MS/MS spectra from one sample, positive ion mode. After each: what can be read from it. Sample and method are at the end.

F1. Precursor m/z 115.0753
55.0547 100 C4H7+ (loss of C2H4O2)
73.0650 96 C4H9O+ (loss of C2H2O)
83.0492 21 C5H7O+ (loss of CH4O)
115.0754 28 C6H11O2+ (precursor)
Call: The ion is C6H11O2+. Confidence 1.00. Retention 145 s.

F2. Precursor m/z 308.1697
55.0548 12 C4H7+
69.0338 68 C4H5O+
81.0702 8 C6H9+
83.0493 47 C5H7O+
87.0441 46 C4H7O2+
95.0855 5 C7H11+
99.0442 5 C5H7O2+
101.0598 100 C5H9O2+
105.0548 20 C4H9O3+
109.0649 6 C7H9O+
116.1070 5
119.0703 6 C5H11O3+
123.1169 6 C9H15+
135.0808 5 C9H11O+
155.0705 11 C8H11O3+
169.0862 20 C9H13O3+
173.0812 8 C8H13O4+
187.0966 26 C9H15O4+
200.1461 6
205.1071 11 C9H17O5+
207.0654 5
Call: C13H26NO7+; most likely C13H22O7 as [M+NH4]+. No structure assigned. Confidence 0.95. Retention 152 s.
Chance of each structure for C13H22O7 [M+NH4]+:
- 0.12 COC(=O)CC(C)OC(=O)CC(C)OC(=O)CC(C)O
- 0.04 3-[3-(4-hydroxybutanoyloxy)pentanoyloxy]butanoic acid, CCC(CC(=O)OC(C)CC(=O)O)OC(=O)CCCO
- 0.84 none of these

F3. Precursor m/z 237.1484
81.0700 3 C6H9+
83.0494 2 C5H7O+
93.0700 4 C7H9+
99.0441 4 C5H7O2+
107.0857 2 C8H11+
109.0648 4 C7H9O+
119.0854 2 C9H11+
121.0647 5 C8H9O+
121.1012 3 C9H13+
131.0856 4 C10H11+
133.1012 3 C10H13+
135.0805 5 C9H11O+
137.0598 5 C8H9O2+
139.0754 4 C8H11O2+ (loss of C6H10O)
159.1169 27 C12H15+ (loss of C2H6O3)
161.0963 3 C11H13O+ (loss of C3H8O2)
163.0753 9 C10H11O2+ (loss of C4H10O)
173.1324 3 C13H17+ (loss of CH2O2 + H2O)
177.1274 8 C12H17O+ (loss of C2H4O2)
181.0860 15 C10H13O3+ (loss of C4H8)
219.1382 9 C14H19O2+ (loss of H2O)
237.1486 100 C14H21O3+ (precursor)
Call: The ion is C14H21O3+. Confidence 1.00. Retention 157 s.

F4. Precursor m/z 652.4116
87.0442 15 C4H7O2+
89.0597 100 C4H9O2+
131.0703 5 C6H11O3+
133.0860 60 C6H13O3+
177.1124 17 C8H17O4+
Call: [M+NH4]+ of C28H58O15. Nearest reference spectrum HO-PEG14-OH, OCCOCCOCCOCCOCCOCCOCCOCCOCCOCCOCCOCCOCCOCCO; the fit is partial, so an isomer is as likely. Retention 132 s.

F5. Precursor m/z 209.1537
57.0703 5 C4H9+
71.0494 5 C4H7O+
84.9598 5
95.0855 5 C7H11+
107.0855 6 C8H11+
109.0649 100 C7H9O+
109.1012 18 C8H13+
121.1012 5 C9H13+ (loss of C4H8O2)
123.0805 10 C8H11O+ (loss of C5H10O)
131.0854 8 C10H11+ (loss of C3H10O2)
135.0804 34 C9H11O+ (loss of C4H10O)
149.0963 4 C10H13O+ (loss of C3H8O)
153.0911 8 C9H13O2+ (loss of C4H8)
173.1326 10 C13H17+ (loss of 2 H2O)
191.1431 32 C13H19O+ (loss of H2O)
209.1534 12 C13H21O2+ (precursor)
Call: The ion is C13H21O2+. Confidence 1.00. Retention 163 s.

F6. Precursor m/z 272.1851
58.0656 5 C3H8N+
67.0546 4 C5H7+
81.0701 32 C6H9+
84.0809 9 C5H10N+
95.0855 6 C7H11+
115.0390 20 C5H7O3+
123.1169 100 C9H15+
124.1202 4
133.0497 7 C5H9O4+
272.1845 7 C14H26NO4+ (precursor)
Call: The ion is C14H26NO4+. Confidence 1.00. Retention 137 s.

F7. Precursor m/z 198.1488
67.0546 11 C5H7+
69.0702 34 C5H9+
74.0966 9 C4H12N+
79.0543 14 C6H7+
81.0700 35 C6H9+
83.0856 11 C6H11+
93.0700 23 C7H9+
95.0855 18 C7H11+
97.0649 16 C6H9O+
100.0757 100 C5H10NO+ (loss of C6H10O)
107.0856 25 C8H11+ (loss of C3H9NO2)
111.1170 8 C8H15+ (loss of C3H5NO2)
119.0853 7 C9H11+ (loss of C2H9NO2)
121.1014 10 C9H13+ (loss of C2H7NO2)
125.0026 7
135.1169 57 C10H15+ (loss of CH5NO2)
145.1012 8 C11H13+ (loss of 2 H2O + NH3)
152.1435 35 C10H18N+ (loss of CH2O2)
153.1275 23 C10H17O+ (loss of CH3NO)
163.1117 16 C11H15O+ (loss of H2O + NH3)
170.1543 9 C10H20NO+ (loss of CO)
198.1489 95 C11H20NO2+ (precursor)
Call: The ion is C11H20NO2+. Confidence 0.95. Retention 150 s.

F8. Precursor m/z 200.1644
67.0546 41 C5H7+
69.0702 19 C5H9+
71.0494 24 C4H7O+
74.0966 10
81.0701 100 C6H9+
85.0649 53 C5H9O+
95.0856 94 C7H11+
97.0648 9 C6H9O+
105.0700 12 C8H9+ (loss of C3H13NO2)
119.0856 15 C9H11+ (loss of C2H11NO2)
121.1012 12 C9H13+ (loss of C2H9NO2)
123.1169 16 C9H15+ (loss of C2H7NO2)
128.9508 41
130.0101 9
135.9454 14
143.0178 21
146.9613 26
147.1169 51 C11H15+ (loss of 2 H2O + NH3)
153.9559 11
158.9615 10
165.1276 39 C11H17O+ (loss of H2O + NH3)
183.1381 18 C11H19O2+ (loss of NH3)
Call: The ion is C11H22NO2+. Confidence 0.96. Retention 163 s.

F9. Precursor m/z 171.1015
55.0183 6 C3H3O+
55.0547 46 C4H7+
69.0702 29 C5H9+
72.0447 10
83.0857 100 C6H11+ (loss of C3H4O3)
88.9527 10
89.0710 13
93.0700 9 C7H9+ (loss of C2H6O3)
97.0649 4 C6H9O+ (loss of C3H6O2)
100.1121 8
111.0805 22 C7H11O+ (loss of C2H4O2)
125.9608 4
130.9664 8
142.1469 5
148.9771 15
Call: The ion is C9H15O3+. Confidence 1.00. Retention 155 s.

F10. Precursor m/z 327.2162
59.0496 21 C3H7O+
81.0701 23 C6H9+
83.0858 30 C6H11+
89.0597 28
93.0698 22 C7H9+
95.0493 20 C6H7O+
95.0856 31 C7H11+
97.0649 85 C6H9O+
107.0855 23 C8H11+
111.0804 23 C7H11O+
113.0597 20 C6H9O2+
119.0855 30 C9H11+
120.0808 40
135.1169 20 C10H15+
137.0961 38 C9H13O+
161.0961 53 C11H13O+
167.1067 31 C10H15O2+
175.0967 34 C8H15O4+
207.1382 23 C13H19O2+
273.1845 40 C18H25O2+ (loss of 3 H2O)
291.1950 100 C18H27O3+ (loss of 2 H2O)
309.2063 63 C18H29O4+ (loss of H2O)
Call: Precursor ion composition C18H31O5+; no structure assigned. Retention 149 s.

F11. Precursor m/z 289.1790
81.0699 13 C6H9+
95.0855 13 C7H11+
107.0495 19 C7H7O+
107.0855 23 C8H11+
109.0647 33 C7H9O+
121.1014 21 C9H13+
123.0804 13 C8H11O+
125.0961 16 C8H13O+
145.1010 14 C11H13+
147.0804 13 C10H11O+
149.0597 44 C9H9O2+
149.0957 16 C10H13O+
159.1168 14 C12H15+
167.1068 32 C10H15O2+
173.0960 15 C12H13O+
211.1479 13 C16H19+ (loss of C2H6O3)
229.1583 26 C16H21O+ (loss of C2H4O2)
233.1171 63 C14H17O3+ (loss of C4H8)
247.1692 22 C16H23O2+ (loss of C2H2O)
256.1203 13
271.1696 24 C18H23O2+ (loss of H2O)
289.1793 100 C18H25O3+ (precursor)
Call: The ion is C18H25O3+. Confidence 1.00. Retention 158 s.

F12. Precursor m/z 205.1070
59.0496 100 C3H7O+
69.0338 18 C4H5O+
87.0442 79 C4H7O2+
101.0598 70 C5H9O2+
105.0547 6 C4H9O3+
119.0703 31 C5H11O3+ (loss of C4H6O2)
Call: C9H17O5+; most likely C9H16O5 as [M+H]+. No structure assigned. Confidence 0.98. Retention 159 s.
Chance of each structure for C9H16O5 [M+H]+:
- 0.11 [(2R)-4-methoxy-4-oxobutan-2-yl] (3R)-3-hydroxybutanoate, COC(=O)CC(C)OC(=O)CC(C)O (in silico)
- 0.89 none of these

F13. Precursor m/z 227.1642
71.0494 23 C4H7O+
81.0699 10 C6H9+
93.0699 11 C7H9+
95.0491 9 C6H7O+
95.0855 11 C7H11+
97.0648 9 C6H9O+
99.0440 19 C5H7O2+
99.0804 22
107.0856 15 C8H11+
109.1012 100 C8H13+
121.1011 12 C9H13+
123.0804 32 C8H11O+
125.0961 15
127.0753 13 C7H11O2+
127.1116 28 C8H15O+
133.1013 16 C10H13+ (loss of C3H10O3)
149.1325 14 C11H17+ (loss of C2H6O3)
151.1117 58 C10H15O+ (loss of C3H8O2)
169.1226 13 C10H17O2+ (loss of C3H6O)
173.1327 14 C13H17+ (loss of 3 H2O)
191.1431 18 C13H19O+ (loss of 2 H2O)
209.1534 34 C13H21O2+ (loss of H2O)
Call: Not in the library, but it fragments like 7-methylidene-10-oxo-4-propan-2-ylundec-5-enoic acid (C=C(C=CC(CCC(=O)O)C(C)C)CCC(C)=O) offset by -26.0157 = -C2H2. Formula C13H22O3, [M+H]+. The link is tentative. Retention 131 s.

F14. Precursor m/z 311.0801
92.0494 20 C6H6N+
108.0443 32 C6H6NO+
154.0611 3 C6H8N3O2+
155.0689 5
156.0114 66 C6H6NO2S+
156.0768 75 C6H10N3O2+
218.0231 12 C6H8N3O4S+ (loss of C6H7N)
230.0798 3
245.1030 19 C12H13N4O2+ (loss of H2O2S)
311.0802 100 C12H15N4O4S+ (precursor)
Call: Neutral formula C12H14N4O4S ([M+H]+); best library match Sulfadimethoxine, SMILES COc1cc(NS(=O)(=O)c2ccc(N)cc2)nc(OC)n1. The spectrum does not separate it from Sulfadoxine (COc1ncnc(NS(=O)(=O)c2ccc(N)cc2)c1OC). (Benzene and substituted derivatives). Retention 156 s.

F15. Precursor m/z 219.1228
55.0547 66 C4H7+
59.0496 81 C3H7O+
69.0338 9 C4H5O+
73.0650 42 C4H9O+
83.0492 26 C5H7O+
87.0441 92 C4H7O2+
101.0597 89 C5H9O2+
105.0546 8 C4H9O3+
115.0753 100 C6H11O2+
119.0703 38 C5H11O3+
133.0859 5 C6H13O3+ (loss of C4H6O2)
Call: C10H19O5+; most likely C10H18O5 as [M+H]+. No structure assigned. Confidence 0.99. Retention 144 s.
Chance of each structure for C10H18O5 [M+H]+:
- 0.04 3-(3-hydroxypentanoyloxy)pentanoic acid, CCC(O)CC(=O)OC(CC)CC(=O)O
- 0.04 methyl 3-(3-hydroxybutanoyloxy)pentanoate, CCC(CC(=O)OC)OC(=O)CC(C)O
- 0.04 3-(3-hydroxyhexanoyloxy)butanoic acid, CCCC(O)CC(=O)OC(C)CC(=O)O
- 0.88 none of these

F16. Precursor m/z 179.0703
55.0183 26 C3H3O+
56.9653 8
58.0656 5
73.0287 21
91.0542 17 C7H7+ benzyl/tropylium
95.0493 10 C6H7O+ (loss of C4H4O2)
97.9916 4
105.0700 18 C8H9+ (loss of C2H2O3)
107.0857 6
119.0493 37 C8H7O+ (loss of C2H4O2)
119.0857 6
121.0649 5 C8H9O+ (loss of C2H2O2)
133.0647 23 C9H9O+ (loss of CH2O2)
133.1012 8
137.0962 8
146.0367 4
147.0441 100 C9H7O2+ coumaroyl acylium
148.0476 5
155.9753 8
161.0598 68 C10H9O2+ (loss of H2O)
161.0963 9
179.0706 67 C10H11O3+ (precursor)
Call: Neutral formula C10H10O3 ([M+H]+); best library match Coniferyl aldehyde, SMILES COc1cc(C=CC=O)ccc1O. Belongs to Benzenoids / Phenols. Retention 138 s.

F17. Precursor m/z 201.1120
55.0547 22 C4H7+
83.0493 100 C5H7O+
101.0598 26 C5H9O2+
Call: The ion is C10H17O4+. Confidence 1.00. Retention 166 s.

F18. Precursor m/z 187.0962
55.0547 20 C4H7+
69.0338 47 C4H5O+
83.0493 100 C5H7O+
87.0441 12 C4H7O2+
101.0597 20 C5H9O2+ (loss of C4H6O2)
Call: The ion is C9H15O4+. Confidence 1.00. Retention 145 s.

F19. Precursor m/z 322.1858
55.0547 14 C4H7+
69.0338 100 C4H5O+
69.0701 78 C5H9+
83.0493 59 C5H7O+
85.0649 14 C5H9O+
87.0439 56 C4H7O2+
93.0701 16 C7H9+
95.0856 17 C7H11+
97.0649 37 C6H9O+
99.0439 28 C5H7O2+
101.0597 90 C5H9O2+
105.0546 16 C4H9O3+
109.0648 27 C7H9O+
109.1014 17 C8H13+
115.0753 82 C6H11O2+
119.0703 41 C5H11O3+
125.0961 12 C8H13O+
133.1009 13 C10H13+
137.0601 12 C8H9O2+
149.0964 12 C10H13O+
187.0956 14
205.1068 29 C9H17O5+
Call: C14H28NO7+; most likely C14H24O7 as [M+NH4]+. No structure assigned. Confidence 0.97. Retention 161 s.

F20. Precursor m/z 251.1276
81.0700 30 C6H9+
85.0649 42 C5H9O+
93.0699 65 C7H9+
99.0441 31 C5H7O2+
102.0914 33
105.0701 30 C8H9+
107.0856 26 C8H11+
109.0647 29 C7H9O+
111.0804 34 C7H11O+
123.0805 43 C8H11O+
125.0961 56 C8H13O+
133.1011 60 C10H13+
142.1232 27
145.1014 31 C11H13+
151.1113 40 C10H15O+
169.1225 72 C10H17O2+ (loss of C4H2O2)
175.1118 29 C12H15O+ (loss of C2H4O3)
195.0654 23 C10H11O4+ (loss of C4H8)
215.1437 24
233.1176 25 C14H17O3+ (loss of H2O)
233.1518 37
251.1270 100 C14H19O4+ (precursor)
Call: The ion is C14H19O4+. Confidence 0.99. Retention 138 s.

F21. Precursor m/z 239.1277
55.0547 22 C4H7+
81.0699 23 C6H9+
83.0857 81 C6H11+
89.0598 100 C4H9O2+
95.0856 18 C7H11+
107.0855 49 C8H11+
109.0649 21 C7H9O+
109.1013 37 C8H13+
111.0808 45 C7H11O+
113.0232 21 C5H5O3+
121.1012 21 C9H13+
123.0804 25 C8H11O+
125.0962 32 C8H13O+
133.0854 37 C6H13O3+
133.1011 19 C10H13+
137.0962 20 C9H13O+
151.1122 19 C10H15O+ (loss of C3H4O3)
153.0912 19 C9H13O2+ (loss of C4H6O2)
179.1071 23 C11H15O2+ (loss of C2H4O2)
181.0864 26 C10H13O3+ (loss of C3H6O)
197.1171 38 C11H17O3+ (loss of C2H2O)
239.1275 63 C13H19O4+ (precursor)
Call: C13H19O4+; most likely C13H18O4 as [M+H]+. No structure assigned. Confidence 0.85. Retention 154 s.

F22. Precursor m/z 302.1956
81.0702 9 C6H9+
85.0651 7 C5H9O+
86.0967 15
97.0650 8 C6H9O+
99.0445 24 C5H7O2+
107.0858 15 C8H11+
109.0655 7 C7H9O+
121.1017 21 C9H13+
123.0806 20 C8H11O+
125.0964 18 C8H13O+
141.0916 16 C8H13O2+
149.0967 14 C10H13O+
163.1120 7 C11H15O+
189.1275 17 C13H17O+
191.1074 15 C12H15O2+
207.1389 14 C13H19O2+ (loss of C2H9NO3)
209.1173 81 C12H17O3+ (loss of C3H11NO2)
231.1389 16 C15H19O2+ (loss of H9NO3)
249.1487 60 C15H21O3+ (loss of 2 H2O + NH3)
249.1866 7
267.1592 100 C15H23O4+ (loss of H2O + NH3)
268.1635 8
Call: C15H28NO5+; most likely C15H24O5 as [M+NH4]+. No structure assigned. Confidence 0.95. Retention 143 s.

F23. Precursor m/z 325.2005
55.0183 8 C3H3O+
97.0648 100 C6H9O+
109.0649 6 C7H9O+
149.0962 5 C10H13O+
205.1226 4 C13H17O2+
223.1331 26 C13H19O3+
271.1695 6 C18H23O2+ (loss of 3 H2O)
289.1794 28 C18H25O3+ (loss of 2 H2O)
307.1893 12 C18H27O4+ (loss of H2O)
325.2005 4 C18H29O5+ (precursor)
Call: The ion is C18H29O5+. Confidence 0.96. Retention 154 s.

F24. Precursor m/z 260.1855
67.0547 19 C5H7+
69.0703 14 C5H9+
81.0701 52 C6H9+
83.0855 24 C6H11+
85.0649 25 C5H9O+
91.0544 8 C7H7+
95.0856 94 C7H11+
97.0647 19 C6H9O+
105.0699 13 C8H9+
107.0856 14 C8H11+
109.1014 21 C8H13+
119.0856 20 C9H11+
121.1015 21 C9H13+
133.1013 29 C10H13+
135.1171 13 C10H15+
137.1327 19 C10H17+
161.1328 83 C12H17+ (loss of CH9NO4)
179.1431 76 C12H19O+ (loss of CH7NO3)
193.1216 13 C12H17O2+ (loss of CH9NO2)
197.1536 62 C12H21O2+ (loss of CH5NO2)
214.1805 64 C12H24NO2+ (loss of CH2O2)
215.1642 100 C12H23O3+ (loss of CH3NO)
Call: The ion is C13H26NO4+. Confidence 0.99. Retention 154 s.

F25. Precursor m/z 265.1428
81.0700 14 C6H9+
87.0442 17 C4H7O2+
93.0700 14 C7H9+
95.0491 14 C6H7O+
95.0856 16 C7H11+
99.0443 7 C5H7O2+
107.0855 18 C8H11+
119.0857 7 C9H11+
121.1015 16 C9H13+
123.0805 7 C8H11O+
145.1012 14 C11H13+
159.1171 7 C12H15+
167.0707 7 C9H11O3+ (loss of C6H10O)
187.1122 18 C13H15O+ (loss of C2H6O3)
191.0703 18 C11H11O3+ (loss of C4H10O)
205.1223 15 C13H17O2+ (loss of C2H4O2)
209.0804 23 C11H13O4+ (loss of C4H8)
217.1568 18
241.0753 30
247.1328 34 C15H19O3+ (loss of H2O)
259.0855 7
265.1425 100 C15H21O4+ (precursor)
Call: C15H21O4+; most likely C15H20O4 as [M+H]+. No structure assigned. Confidence 0.91. Retention 161 s.

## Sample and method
Source given for the study: environmental samples
Acquired on: Q Exactive
Preparation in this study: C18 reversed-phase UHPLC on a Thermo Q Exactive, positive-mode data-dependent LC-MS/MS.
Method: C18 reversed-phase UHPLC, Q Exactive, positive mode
Project: EMP 500 Metabolomics
